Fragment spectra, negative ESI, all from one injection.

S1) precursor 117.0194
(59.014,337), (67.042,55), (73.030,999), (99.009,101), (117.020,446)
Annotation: The ion is C4H5O4-. RT 280 s. Energy setting: 40.
Peaks:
- 59.014 C2H3O2- (loss of C2H2O2)
- 73.030 C3H5O2- (loss of CO2)
- 99.009 C4H3O3- (loss of H2O)
- 117.020 C4H5O4- (precursor)

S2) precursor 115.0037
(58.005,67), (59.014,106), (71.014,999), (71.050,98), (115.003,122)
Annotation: The ion is C4H3O4-. RT 282 s. Energy setting: 40.
Peaks:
- 59.014 C2H3O2- (loss of C2O2)
- 71.014 C3H3O2- (loss of CO2)
- 115.003 C4H3O4- (precursor)

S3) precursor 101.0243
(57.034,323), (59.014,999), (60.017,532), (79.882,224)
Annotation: Likely formula C4H6O3 ([M-H]-, ion C4H5O3-). RT 282 s. Energy setting: 40.
Peaks:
- 57.034 C3H5O- (loss of CO2)
- 59.014 C2H3O2- (loss of C2H2O)
Structure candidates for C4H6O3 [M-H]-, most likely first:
- 2-hydroxy-2-butenoic acid, CC=C(O)C(=O)O 0.04
- T-HCA, O=C(O)C=CCO 0.04
- 3-hydroxybut-2-enoic acid, CC(O)=CC(=O)O 0.03
- none of these 0.89

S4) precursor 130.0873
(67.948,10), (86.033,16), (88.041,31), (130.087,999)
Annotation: The ion is C6H12NO2-. RT 288 s. Energy setting: 40.
Peaks:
- 88.041 C3H6NO2- (loss of C3H6)
- 130.087 C6H12NO2- (precursor)

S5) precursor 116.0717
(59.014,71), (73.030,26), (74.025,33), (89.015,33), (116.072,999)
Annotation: The ion is C5H10NO2-. Class: Carboxylic acids and derivatives. RT 288 s. Energy setting: 40.
Peaks:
- 59.014 C2H3O2- (loss of C3H7N)
- 73.030 C3H5O2- (loss of C2H5N)
- 74.025 C2H4NO2- (loss of C3H6)
- 116.072 C5H10NO2- (precursor)

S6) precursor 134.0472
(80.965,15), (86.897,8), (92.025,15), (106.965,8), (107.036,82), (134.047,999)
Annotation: The ion is C5H4N5-. RT 290 s. Energy setting: 40.
Peaks:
- 92.025 C4H2N3- (loss of CH2N2)
- 107.036 C4H3N4- (loss of HCN)
- 134.047 C5H4N5- (precursor)

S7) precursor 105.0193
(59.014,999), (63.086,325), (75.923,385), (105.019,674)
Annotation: The ion is C3H5O4-. RT 292 s. Energy setting: 40.
Peaks:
- 59.014 C2H3O2- (loss of CH2O2)
- 105.019 C3H5O4- (precursor)

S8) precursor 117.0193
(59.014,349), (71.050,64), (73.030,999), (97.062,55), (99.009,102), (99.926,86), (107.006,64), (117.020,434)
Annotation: The ion is C4H5O4-. RT 292 s. Energy setting: 40.
Peaks:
- 59.014 C2H3O2- (loss of C2H2O2)
- 73.030 C3H5O2- (loss of CO2)
- 99.009 C4H3O3- (loss of H2O)
- 117.020 C4H5O4- (precursor)

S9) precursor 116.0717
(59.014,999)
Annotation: The ion is C5H10NO2-. RT 294 s. Energy setting: 40.
Peaks:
- 59.014 C2H3O2- (loss of C3H7N)

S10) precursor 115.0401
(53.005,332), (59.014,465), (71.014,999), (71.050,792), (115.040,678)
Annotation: Likely formula C5H8O3 ([M-H]-, ion C5H7O3-). RT 297 s. Energy setting: 40.
Peaks:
- 59.014 C2H3O2- (loss of C3H4O)
- 71.014 C3H3O2- (loss of C2H4O)
- 71.050 C4H7O- (loss of CO2)
- 115.040 C5H7O3- (precursor)
Structure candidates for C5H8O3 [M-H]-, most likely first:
- 5-oxopentanoate, O=CCCCC(=O)O 0.15
- 4-methyloxetane-2-carboxylic acid, CC1CC(C(=O)O)O1 0.12
- 4-(1-hydroxyethyl)oxetan-2-one, CC(O)C1CC(=O)O1 0.05
- none of these 0.68

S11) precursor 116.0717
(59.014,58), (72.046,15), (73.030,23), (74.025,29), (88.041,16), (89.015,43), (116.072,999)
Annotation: The ion is C5H10NO2-. Class: Carboxylic acids and derivatives. RT 299 s. Energy setting: 40.
Peaks:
- 59.014 C2H3O2- (loss of C3H7N)
- 72.046 C3H6NO- (loss of C2H4O)
- 73.030 C3H5O2- (loss of C2H5N)
- 74.025 C2H4NO2- (loss of C3H6)
- 88.041 C3H6NO2- (loss of C2H4)
- 116.072 C5H10NO2- (precursor)

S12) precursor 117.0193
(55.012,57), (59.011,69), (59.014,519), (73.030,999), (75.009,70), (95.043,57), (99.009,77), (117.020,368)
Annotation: The ion is C4H5O4-. RT 303 s. Energy setting: 40.
Peaks:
- 59.014 C2H3O2- (loss of C2H2O2)
- 73.030 C3H5O2- (loss of CO2)
- 75.009 C2H3O3- (loss of C2H2O)
- 99.009 C4H3O3- (loss of H2O)
- 117.020 C4H5O4- (precursor)

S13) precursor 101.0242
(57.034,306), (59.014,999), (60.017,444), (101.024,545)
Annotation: Likely formula C4H6O3 ([M-H]-, ion C4H5O3-). RT 305 s. Energy setting: 40.
Peaks:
- 57.034 C3H5O- (loss of CO2)
- 59.014 C2H3O2- (loss of C2H2O)
- 101.024 C4H5O3- (precursor)
Structure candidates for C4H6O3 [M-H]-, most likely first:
- 2-hydroxy-2-butenoic acid, CC=C(O)C(=O)O 0.04
- T-HCA, O=C(O)C=CCO 0.04
- 3-hydroxybut-2-enoic acid, CC(O)=CC(=O)O 0.03
- none of these 0.89

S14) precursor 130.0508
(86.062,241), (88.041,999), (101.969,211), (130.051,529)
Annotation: Likely formula C5H9NO3 ([M-H]-, ion C5H8NO3-). Class: Carboxylic acids and derivatives. RT 307 s. Energy setting: 40.
Peaks:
- 86.062 C4H8NO- (loss of CO2)
- 88.041 C3H6NO2- (loss of C2H2O)
- 130.051 C5H8NO3- (precursor)
Structure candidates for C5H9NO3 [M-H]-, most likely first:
- N-acetylalanine, CC(=O)NC(C)C(=O)O 0.36
- 2-(1-hydroxyethenylamino)propanoic acid, C=C(O)NC(C)C(=O)O 0.10
- N-Acetyl-beta-alanine, CC(=O)NCCC(=O)O 0.09
- 2-[acetyl(methyl)amino]acetic acid, CC(=O)N(C)CC(=O)O 0.08
- none of these 0.37

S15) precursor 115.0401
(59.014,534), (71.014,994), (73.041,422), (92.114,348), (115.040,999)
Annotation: Likely formula C5H8O3 ([M-H]-, ion C5H7O3-). RT 309 s. Energy setting: 40.
Peaks:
- 59.014 C2H3O2- (loss of C3H4O)
- 71.014 C3H3O2- (loss of C2H4O)
- 115.040 C5H7O3- (precursor)
Structure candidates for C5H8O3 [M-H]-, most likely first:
- Hydroxyethyl acrylate, C=CC(=O)OCCO 0.18
- 4-hydroxy-2-oxopentanal, CC(O)CC(=O)C=O (in silico) 0.10
- 2,3-dimethyloxirane-2-carboxylic acid, CC1OC1(C)C(=O)O 0.03
- none of these 0.69

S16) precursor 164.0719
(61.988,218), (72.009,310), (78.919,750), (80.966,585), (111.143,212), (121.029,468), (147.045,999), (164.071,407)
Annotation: The ion is C9H10NO2-. RT 309 s. Energy setting: 40.
Peaks:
- 72.009 C2H2NO2- (loss of C7H8)
- 121.029 C7H5O2- (loss of C2H5N)
- 147.045 C9H7O2- (loss of NH3)
- 164.071 C9H10NO2- (precursor)

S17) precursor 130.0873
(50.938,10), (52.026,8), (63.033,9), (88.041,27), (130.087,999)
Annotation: The ion is C6H12NO2-. RT 311 s. Energy setting: 40.
Peaks:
- 88.041 C3H6NO2- (loss of C3H6)
- 130.087 C6H12NO2- (precursor)

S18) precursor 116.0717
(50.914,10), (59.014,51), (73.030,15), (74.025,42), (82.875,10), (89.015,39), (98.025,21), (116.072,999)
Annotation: The ion is C5H10NO2-. Class: Carboxylic acids and derivatives. RT 311 s. Energy setting: 40.
Peaks:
- 59.014 C2H3O2- (loss of C3H7N)
- 73.030 C3H5O2- (loss of C2H5N)
- 74.025 C2H4NO2- (loss of C3H6)
- 116.072 C5H10NO2- (precursor)

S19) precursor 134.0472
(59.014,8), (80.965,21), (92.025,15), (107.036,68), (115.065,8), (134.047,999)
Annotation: The ion is C5H4N5-. RT 313 s. Energy setting: 40.
Peaks:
- 92.025 C4H2N3- (loss of CH2N2)
- 107.036 C4H3N4- (loss of HCN)
- 134.047 C5H4N5- (precursor)

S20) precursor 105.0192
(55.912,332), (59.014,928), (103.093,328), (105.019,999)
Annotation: The ion is C3H5O4-. RT 315 s. Energy setting: 40.
Peaks:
- 59.014 C2H3O2- (loss of CH2O2)
- 105.019 C3H5O4- (precursor)

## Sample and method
Organism or sample type: Homo sapiens
Instrument: Thermo Q Exactive Plus Orbitrap
Study design: Metabolomics of myeloid cells isolated from glioblastoma patients, comparing tumor-infiltrating cells with peripheral blood cells. The study examines the creatine pathway in tumor-associated myeloid cells.
This injection: clinical group: glioblastoma; material: tumor-infiltrating myeloid cells; treatment: Tumor; chromatography: HILIC; Water''s Xbridge amide (100 x 3mm, 3.5 um)
Study: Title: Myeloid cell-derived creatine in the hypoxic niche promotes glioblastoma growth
